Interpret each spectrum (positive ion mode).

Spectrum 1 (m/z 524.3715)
104.115 = 52 | 125.004 = 64 | 144.082 = 67 <C10H10N+> | 182.196 = 43 | 184.073 = 999 <C5H15NO4P+> | 185.076 = 99 | 186.073 = 52 | 230.082 = 51 | 275.880 = 42 | 326.935 = 42 | 342.308 = 48 | 380.764 = 45 | 412.106 = 73 | 456.741 = 42 | 467.380 = 53 | 477.115 = 51 | 478.973 = 47 | 506.349 = 73 | 507.308 = 82 | 508.368 = 42 | 522.607 = 81 | 524.366 = 467 <C26H55NO7P+ precursor>
-> The ion is C26H55NO7P+. (p = 0.94). Eluted at 9.9 min.

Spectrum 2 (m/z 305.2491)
91.055 = 104 <C7H7+> | 107.085 = 166 <C8H11+ (loss of C12H22O2)> | 119.086 = 160 <C9H11+ (loss of C11H22O2)> | 123.116 = 143 <C9H15+ (loss of C11H18O2)> | 125.098 = 107 | 133.100 = 165 <C10H13+ (loss of C10H20O2)> | 147.117 = 118 <C11H15+ (loss of C9H18O2)> | 157.100 = 199 <C12H13+ (loss of C8H20O2)> | 159.116 = 233 <C12H15+ (loss of C8H18O2)> | 161.130 = 128 <C12H17+ (loss of C8H16O2)> | 185.136 = 139 | 199.148 = 211 | 203.184 = 99 | 227.176 = 111 | 231.180 = 124 | 259.242 = 118 <C19H31+ (loss of CH2O2)> | 269.225 = 376 <C20H29+ (loss of 2 H2O)> | 269.263 = 97 | 270.234 = 139 | 287.236 = 999 <C20H31O+ (loss of H2O)> | 288.238 = 337 | 305.246 = 537 <C20H33O2+ precursor>
-> The ion is C20H33O2+. (p = 1.00). Eluted at 10.0 min.
Structure candidates for C20H32O2 [M+H]+, most likely first: mestanolone, CC12CCC(=O)CC1CCC1C2CCC2(C)C1CCC2(C)O: 0.09; Drostanolone, CC1CC2(C)C(CCC3C4CCC(O)C4(C)CCC32)CC1=O: 0.04; other: 0.87

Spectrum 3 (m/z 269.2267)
103.054 = 147 <C8H7+ (loss of C12H22)> | 131.086 = 393 <C10H11+ (loss of C10H18)> | 142.082 = 136 | 143.083 = 416 | 145.064 = 143 | 145.100 = 999 <C11H13+ (loss of C9H16)> | 157.101 = 779 <C12H13+ (loss of C8H16)> | 158.105 = 150 | 158.962 = 260 | 159.119 = 454 | 169.102 = 229 <C13H13+ (loss of C7H16)> | 170.108 = 192 | 171.114 = 440 <C13H15+ (loss of C7H14)> | 172.120 = 267 | 183.118 = 133 <C14H15+ (loss of C6H14)> | 185.132 = 784 <C14H17+ (loss of C6H12)> | 186.138 = 229 | 196.124 = 133 | 212.898 = 147 | 213.163 = 260 <C16H21+ (loss of C4H8)> | 214.166 = 157 | 269.227 = 732 <C20H29+ precursor>
-> The ion is C20H29+. (p = 1.00). Eluted at 11.3 min.

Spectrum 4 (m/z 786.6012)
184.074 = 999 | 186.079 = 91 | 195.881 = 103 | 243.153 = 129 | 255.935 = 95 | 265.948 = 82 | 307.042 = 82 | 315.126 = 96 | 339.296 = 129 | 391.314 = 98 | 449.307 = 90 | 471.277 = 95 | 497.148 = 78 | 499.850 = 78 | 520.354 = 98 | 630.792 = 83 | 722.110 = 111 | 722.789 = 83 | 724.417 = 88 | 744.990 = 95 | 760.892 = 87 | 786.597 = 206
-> Fragments are those of a phosphatidylcholine. Mass fits PC 36:2, C44H84NO8P, as [M+H]+. Eluted at 11.7 min.

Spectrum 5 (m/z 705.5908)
93.073 = 65 | 98.985 = 66 <H4O4P+> | 124.998 = 58 | 173.081 = 52 | 184.073 = 999 | 185.077 = 63 | 186.075 = 88 | 208.969 = 66 | 226.951 = 56 | 350.310 = 60 | 393.049 = 67 | 423.184 = 64 | 546.804 = 60 | 553.251 = 94 | 561.453 = 80 | 672.414 = 79 | 673.932 = 55 | 685.559 = 61 | 701.962 = 57 | 703.420 = 55 | 703.570 = 247 | 705.589 = 117 <C39H82N2O6P+ precursor>
-> Fragments are those of a sphingomyelin. Mass fits SM 34:0;O2, C39H81N2O6P, as [M+H]+. Eluted at 12.1 min.

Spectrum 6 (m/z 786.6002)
104.111 = 95 | 125.000 = 75 <C2H6O4P+> | 132.983 = 86 | 135.112 = 99 | 150.127 = 230 <C10H16N+> | 184.073 = 999 <C5H15NO4P+> | 185.076 = 164 | 335.257 = 79 <C21H35O3+> | 336.928 = 71 | 351.214 = 79 | 391.980 = 79 | 420.189 = 68 | 438.172 = 74 | 441.294 = 69 <C21H46O7P+> | 457.226 = 74 | 457.302 = 142 | 522.353 = 75 <C26H53NO7P+> | 543.477 = 81 <C36H63O3+> | 607.396 = 70 | 782.559 = 68 | 784.584 = 74 | 786.590 = 312
-> Level 3: PC 36:2 | C44H84NO8P | [M+H]+. Eluted at 12.2 min.

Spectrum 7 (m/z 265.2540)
93.071 = 81 <C7H9+ (loss of C11H24O)> | 95.085 = 261 <C7H11+ (loss of C11H22O)> | 97.066 = 89 <C6H9O+ (loss of C12H24)> | 109.102 = 191 <C8H13+ (loss of C10H20O)> | 121.096 = 76 | 123.121 = 113 | 136.118 = 73 | 139.113 = 94 <C9H15O+ (loss of C9H18)> | 150.138 = 86 | 151.144 = 86 | 164.163 = 88 | 177.165 = 78 <C13H21+ (loss of C5H12O)> | 181.196 = 75 <C13H25+ (loss of C5H8O)> | 183.009 = 75 | 201.158 = 94 | 203.145 = 83 | 223.182 = 88 | 247.241 = 449 <C18H31+ (loss of H2O)> | 248.251 = 129 | 263.087 = 81 | 263.123 = 148 | 265.253 = 999 <C18H33O+ precursor>
-> The ion is C18H33O+. (p = 0.90). Eluted at 12.5 min.

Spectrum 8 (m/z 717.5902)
116.049 = 65 <C8H6N+> | 119.085 = 60 <C9H11+> | 136.111 = 52 <C9H14N+> | 184.073 = 999 <C5H15NO4P+> | 185.079 = 99 | 186.076 = 48 | 256.270 = 87 | 265.248 = 60 | 308.291 = 68 <C20H38NO+> | 322.282 = 54 | 395.213 = 49 | 400.182 = 51 | 415.189 = 183 | 416.191 = 83 | 427.309 = 61 | 438.485 = 52 | 575.103 = 57 | 575.547 = 137 | 576.529 = 93 | 577.555 = 172 | 673.453 = 54 | 717.580 = 275
-> Level 3: SM 35:1;O2 | C40H81N2O6P | [M+H]+. Eluted at 12.6 min.

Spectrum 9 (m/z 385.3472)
123.116 = 133 <C9H15+> | 131.080 = 198 | 133.099 = 183 <C10H13+> | 135.116 = 169 <C10H15+> | 145.101 = 228 <C11H13+> | 147.116 = 172 <C11H15+> | 157.098 = 174 | 159.115 = 433 <C12H15+> | 161.135 = 176 | 173.136 = 167 | 177.127 = 239 <C12H17O+> | 199.149 = 189 <C15H19+ (loss of C12H26O)> | 207.210 = 217 <C15H27+ (loss of C12H18O)> | 213.163 = 293 <C16H21+ (loss of C11H24O)> | 216.174 = 129 | 315.227 = 158 | 325.289 = 243 <C24H37+ (loss of C3H8O)> | 367.337 = 609 <C27H43+ (loss of H2O)> | 368.344 = 180 | 383.273 = 149 | 383.306 = 164 | 385.344 = 999 <C27H45O+ precursor>
-> The ion is C27H45O+. (p = 0.99). Eluted at 12.7 min.

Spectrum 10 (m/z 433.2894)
93.069 = 23 | 109.011 = 37 <C6H5S+> | 136.023 = 25 | 150.037 = 21 | 177.049 = 372 <C9H9N2S+> | 178.050 = 42 | 179.044 = 22 | 194.014 = 20 | 195.059 = 647 <C9H11N2OS+> | 196.059 = 80 | 197.051 = 36 | 198.065 = 22 | 226.949 = 58 | 283.261 = 65 <C18H35O2+ (loss of C7H6N2S)> | 306.293 = 20 | 310.307 = 22 | 391.290 = 44 | 393.297 = 44 | 415.275 = 54 <C25H39N2OS+ (loss of H2O)> | 416.281 = 30 | 431.317 = 24 | 433.287 = 999 <C25H41N2O2S+ precursor>
-> Ion C25H41N2O2S+, likely [M+H]+ of C25H40N2O2S; structure open. (p = 0.96). Eluted at 13.3 min.
Structure candidates for C25H40N2O2S [M+H]+, most likely first: CCCCCCCCCCCCCCCC(=O)OCCNc1nc2ccccc2s1 (in silico): 0.12; other: 0.88

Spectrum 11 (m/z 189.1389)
100.953 = 76 | 106.904 = 36 | 108.907 = 78 | 128.965 = 117 | 134.096 = 399 <C9H12N+ (loss of C3H5N)> | 134.122 = 64 | 134.145 = 49 | 134.165 = 40 | 135.103 = 97 | 146.096 = 85 <C10H12N+ (loss of C2H5N)> | 147.078 = 72 | 148.108 = 130 | 149.120 = 461 | 150.128 = 87 <C10H16N+ (loss of C2HN)> | 159.103 = 87 | 160.113 = 79 <C11H14N+ (loss of CH3N)> | 160.948 = 70 | 173.120 = 84 | 174.125 = 75 | 176.123 = 43 | 189.138 = 999 <C12H17N2+ precursor>
-> The ion is C12H17N2+. (p = 0.99). Eluted at 13.4 min.

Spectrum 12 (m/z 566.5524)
150.128 = 36 | 158.966 = 43 | 196.118 = 27 | 217.097 = 31 | 226.953 = 73 | 243.942 = 26 | 270.116 = 50 | 282.279 = 999 <C18H36NO+> | 283.281 = 253 | 284.285 = 88 | 300.290 = 375 <C18H38NO2+> | 301.294 = 63 | 310.309 = 873 <C20H40NO+> | 311.309 = 120 | 328.321 = 403 <C20H42NO2+> | 329.326 = 49 | 362.926 = 62 | 499.279 = 31 | 527.432 = 30 | 564.390 = 40 | 564.548 = 28 | 566.555 = 275 <C36H72NO3+ precursor>
-> Ion C36H72NO3+, likely [M+H]+ of C36H71NO3; structure open. (p = 0.97). Eluted at 13.9 min.
Structure candidates for C36H71NO3 [M+H]+, most likely first: CCCCCCCCCCCCCCCCCC(=O)NCCOC(=O)CCCCCCCCCCCCCCC (in silico): 0.08; CCCCCCCCCCCCCCCCCC(=O)OCCNC(=O)CCCCCCCCCCCCCCC (in silico): 0.06; N-hexadecanoyl-N-(2-hydroxyethyl)octadecanamide, CCCCCCCCCCCCCCCCCC(=O)N(CCO)C(=O)CCCCCCCCCCCCCCC: 0.05; other: 0.81

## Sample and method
Source given for the study: mixed oral bacterial isolates
Mass spectrometer: maXis
Preparation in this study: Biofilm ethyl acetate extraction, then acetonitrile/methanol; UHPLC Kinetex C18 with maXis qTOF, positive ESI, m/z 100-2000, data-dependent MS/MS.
Material: biofilm extract
Title: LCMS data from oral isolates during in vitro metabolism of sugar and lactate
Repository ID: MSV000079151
